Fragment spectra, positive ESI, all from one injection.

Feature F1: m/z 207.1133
{"peakList": [[207.1133,100,"precursor"],[179.1184,87,"C10H15N2O+ (loss of CO)"],[190.1230,79],[189.0658,43],[148.0763,23,"C9H10NO+ (loss of C2H5NO)"],[70.0656,21,"C4H8N+"],[189.1018,20],[190.0863,19,"C11H12NO2+ (loss of NH3)"],[120.0811,18,"C8H10N+ (loss of C3H5NO2)"],[162.0915,17,"C10H12NO+ (loss of CH3NO)"],[137.1080,15,"C8H13N2+ (loss of C3H2O2)"],[165.1024,13,"C9H13N2O+ (loss of C2H2O)"],[189.1384,12],[147.0556,12,"C8H7N2O+ (loss of C3H8O)"],[134.0965,11,"C9H12N+ (loss of C2H3NO2)"],[161.0709,9,"C9H9N2O+ (loss of C2H6O)"],[174.0909,9],[109.0765,8,"C6H9N2+ (loss of C5H6O2)"]]}
-> Ion formula C11H15N2O2+; adduct and structure open. It comes off at 2.3 min.

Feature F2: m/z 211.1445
{"peakList": [[211.1446,100,"precursor"],[112.0396,43,"C5H6NO2+ (loss of C6H13N)"],[149.0602,39],[72.0811,24,"C4H10N+"],[193.0977,19],[105.0337,19,"C7H5O+"],[193.1344,14,"C11H17N2O+ (loss of H2O)"],[84.0445,14,"C4H6NO+"],[100.0760,13,"C5H10NO+"],[70.0656,11,"C4H8N+"],[140.0347,11],[194.1179,10,"C11H16NO2+ (loss of NH3)"],[183.1500,9,"C10H19N2O+ (loss of CO)"],[152.1075,9,"C9H14NO+ (loss of C2H5NO)"],[73.0652,8,"C4H9O+"],[165.1028,8,"C9H13N2O+ (loss of C2H6O)"],[122.0604,8,"C7H8NO+ (loss of C4H11NO)"],[85.0651,8,"C5H9O+"]]}
-> Ion formula C11H19N2O2+; adduct and structure open. It comes off at 2.3 min.

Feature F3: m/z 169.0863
{"peakList": [[109.0651,100,"C7H9O+ (loss of C2H4O2)"],[123.0808,46,"C8H11O+ (loss of CH2O2)"],[111.0444,42,"C6H7O2+ (loss of C3H6O)"],[81.0701,37,"C6H9+ (loss of C3H4O3)"],[127.0757,24,"C7H11O2+ (loss of C2H2O)"],[85.0760,16],[151.0755,11,"C9H11O2+ (loss of H2O)"],[86.0964,9],[150.0912,8],[152.1073,8],[127.1232,8],[85.0648,7,"C5H9O+ (loss of C4H4O2)"],[99.0803,6,"C6H11O+ (loss of C3H2O2)"],[110.0686,4],[95.0024,4],[79.0547,3],[95.0860,3],[73.9697,3]]}
-> Ion formula C9H13O3+; adduct and structure open. It comes off at 2.3 min.

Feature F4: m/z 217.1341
{"peakList": [[217.1328,100,"precursor"],[120.0811,57,"C8H10N+ (loss of C5H7NO)"],[123.0556,28,"C6H7N2O+ (loss of C7H10)"],[70.0655,26,"C4H8N+"],[134.0968,15,"C9H12N+ (loss of C4H5NO)"],[111.0445,10],[199.1239,10,"C13H15N2+ (loss of H2O)"],[200.1079,9,"C13H14NO+ (loss of NH3)"],[97.0649,9,"C6H9O+"],[139.0761,8],[98.0238,8],[199.0860,6],[155.0707,6],[111.0804,6,"C7H11O+"],[183.1021,6],[123.0807,5,"C8H11O+ (loss of C5H6N2)"],[189.1030,5,"C11H13N2O+ (loss of C2H4)"],[172.1124,5,"C12H14N+ (loss of CH3NO)"]]}
-> Likely formula C13H16N2O ([M+H]+, ion C13H17N2O+). It comes off at 2.3 min.

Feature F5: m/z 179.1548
{"peakList": [[179.1547,100,"precursor"],[151.1235,11,"C9H15N2+ (loss of C2H4)"],[162.1281,3,"C11H16N+ (loss of NH3)"],[151.0867,3],[160.0763,2],[105.0337,2],[162.0919,2],[122.0967,2,"C8H12N+ (loss of C3H7N)"],[134.0970,2,"C9H12N+ (loss of C2H7N)"],[137.0712,2],[138.0912,2],[120.0818,2,"C8H10N+ (loss of C3H9N)"],[123.0923,2,"C7H11N2+ (loss of C4H8)"],[105.0702,2,"C8H9+ (loss of C3H10N2)"],[84.0445,2],[82.0652,2,"C5H8N+ (loss of C6H11N)"],[79.0544,1,"C6H7+"],[152.1077,1]]}
-> Ion formula C11H19N2+; adduct and structure open. It comes off at 2.3 min.

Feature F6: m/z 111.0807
{"peakList": [[111.0807,100,"precursor"],[93.0700,29,"C7H9+ (loss of H2O)"],[55.0548,15,"C4H7+ (loss of C3H4O)"],[83.0857,8,"C6H11+ (loss of CO)"],[87.0042,7],[105.0035,6],[82.0655,6],[91.0543,5],[86.9928,5],[100.0244,5],[83.0497,4,"C5H7O+ (loss of C2H4)"],[69.0452,4],[95.0497,4,"C6H7O+ (loss of CH4)"],[94.0287,4],[55.0185,4,"C3H3O+ (loss of C4H8)"],[87.9931,3],[81.0703,3,"C6H9+ (loss of CH2O)"],[83.0610,3]]}
-> Ion formula C7H11O+; adduct and structure open. It comes off at 2.3 min.

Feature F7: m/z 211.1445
{"peakList": [[70.0656,100,"C4H8N+"],[211.1445,64,"precursor"],[113.0711,41,"C5H9N2O+ (loss of C6H10O)"],[169.1340,39,"C9H17N2O+ (loss of C2H2O)"],[72.0811,17,"C4H10N+"],[109.0651,13,"C7H9O+"],[86.0967,13,"C5H12N+"],[183.1496,13,"C10H19N2O+ (loss of CO)"],[149.0598,12],[129.1022,9,"C6H13N2O+ (loss of C5H6O)"],[141.0664,9,"C6H9N2O2+ (loss of C5H10)"],[167.0649,8],[99.0441,8,"C5H7O2+"],[107.0859,8,"C8H11+"],[194.1178,7,"C11H16NO2+ (loss of NH3)"],[167.1184,7,"C9H15N2O+ (loss of C2H4O)"],[100.0758,7,"C5H10NO+"],[166.0857,6]]}
-> Likely formula C11H18N2O2 ([M+H]+, ion C11H19N2O2+). It comes off at 2.3 min.
Possible structures for C11H18N2O2 [M+H]+ (probability): 0.29 Cyclo(proline-leucine), CC(C)CC1NC(=O)C2CCCN2C1=O; 0.71 other

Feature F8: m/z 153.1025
{"peakList": [[153.1024,100,"precursor"],[111.0807,13,"C7H11O+ (loss of CH2N2)"],[83.0606,9,"C4H7N2+ (loss of C4H6O)"],[93.0702,9,"C7H9+ (loss of CH4N2O)"],[138.0791,4,"C7H10N2O+•"],[124.0631,3,"C6H8N2O+•"],[108.0811,3,"C7H10N+ (loss of CH3NO)"],[130.0168,3],[70.0655,2,"C4H8N+ (loss of C4H5NO)"],[124.0760,2,"C7H10NO+ (loss of CH3N)"],[126.0919,2,"C7H12NO+ (loss of HCN)"],[125.0966,2],[122.0601,2,"C7H8NO+ (loss of CH5N)"],[134.0798,2],[84.0810,2,"C5H10N+ (loss of C3H3NO)"],[95.0492,2,"C6H7O+ (loss of C2H6N2)"],[59.0736,1],[110.0969,1,"C7H12N+ (loss of HNCO)"]]}
-> Ion formula C8H13N2O+; adduct and structure open. It comes off at 2.3 min.

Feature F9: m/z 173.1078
{"peakList": [[173.1077,100,"precursor"],[95.0606,12,"C5H7N2+ (loss of C6H6)"],[97.0648,2],[109.1016,1],[82.0527,1],[91.0544,1,"C7H7+ (loss of C4H6N2)"],[127.0758,1],[126.0999,1],[112.0841,1],[86.0966,1],[105.0697,1,"C8H9+ (loss of C3H4N2)"],[110.0309,1],[81.0869,1],[111.1048,1]]}
-> Ion formula C11H13N2+; adduct and structure open. It comes off at 2.3 min.

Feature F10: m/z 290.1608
{"peakList": [[169.0863,100,"C9H13O3+"],[127.0757,29,"C7H11O2+"],[101.0600,21,"C5H9O2+"],[227.1286,17,"C12H19O4+ (loss of CH5NO2)"],[167.1074,17,"C10H15O2+"],[139.1121,13,"C9H15O+"],[111.0443,12,"C6H7O2+"],[109.0655,10,"C7H9O+"],[185.1176,10,"C10H17O3+"],[170.0901,7],[157.1226,6,"C9H17O2+"],[86.0603,6],[70.0655,5],[123.0807,5,"C8H11O+"],[121.1016,4,"C9H13+"],[273.1336,3],[191.1062,3],[123.1168,3]]}
-> Likely formula C13H20O6 ([M+NH4]+, ion C13H24NO6+). It comes off at 2.3 min.
Possible structures for C13H20O6 [M+NH4]+ (probability): 0.05 6,8-dioxotridecanedioic acid, O=C(O)CCCCC(=O)CC(=O)CCCCC(=O)O; 0.03 CCC1CC(=O)OC(C)CC(=O)OC(C)CC(=O)O1; 0.03 CC(C)(CC(=O)CC(=O)CC(C)(C)C(=O)O)C(=O)O (in silico); 0.89 other

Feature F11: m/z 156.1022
{"peakList": [[124.0760,100,"C7H10NO+ (loss of CH4O)"],[156.1022,52,"precursor"],[86.0966,22,"C5H12N+ (loss of C3H2O2)"],[97.0649,16,"C6H9O+ (loss of C2H5NO)"],[95.0859,11,"C7H11+ (loss of CH3NO2)"],[138.0918,10,"C8H12NO+ (loss of H2O)"],[139.0756,10,"C8H11O2+ (loss of NH3)"],[125.0601,10,"C7H9O2+ (loss of CH5N)"],[99.0440,6,"C5H7O2+ (loss of C3H7N)"],[81.0701,6,"C6H9+ (loss of C2H5NO2)"],[72.0811,4,"C4H10N+ (loss of C4H4O2)"],[128.1071,4,"C7H14NO+ (loss of CO)"],[70.0658,4],[109.1013,4],[69.0702,4],[111.0806,4],[137.0966,4],[67.0547,3]]}
-> Likely formula C8H13NO2 ([M+H]+, ion C8H14NO2+). It comes off at 2.4 min.

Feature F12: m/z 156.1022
{"peakList": [[84.0810,100,"C5H10N+ (loss of C3H4O2)"],[141.0914,27],[98.0603,21,"C5H8NO+ (loss of C3H6O)"],[126.0917,16,"C7H12NO+ (loss of CH2O)"],[99.0442,15,"C5H7O2+ (loss of C3H7N)"],[85.0287,13,"C4H5O2+ (loss of C4H9N)"],[106.9923,12],[125.0028,10],[116.1069,7],[128.9511,6],[97.0650,6,"C6H9O+ (loss of C2H5NO)"],[81.0702,3],[55.9349,3],[85.0843,3],[69.0704,3],[99.0804,2],[95.0857,2],[97.0080,2]]}
-> Ion formula C8H14NO2+; adduct and structure open. It comes off at 2.4 min.

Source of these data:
Source: Homo sapiens
Mass spectrometer: Q Exactive
Run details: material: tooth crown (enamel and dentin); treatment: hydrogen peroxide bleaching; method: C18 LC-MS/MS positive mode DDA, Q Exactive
Data set: phase 3 300 human teeth samples
Tags: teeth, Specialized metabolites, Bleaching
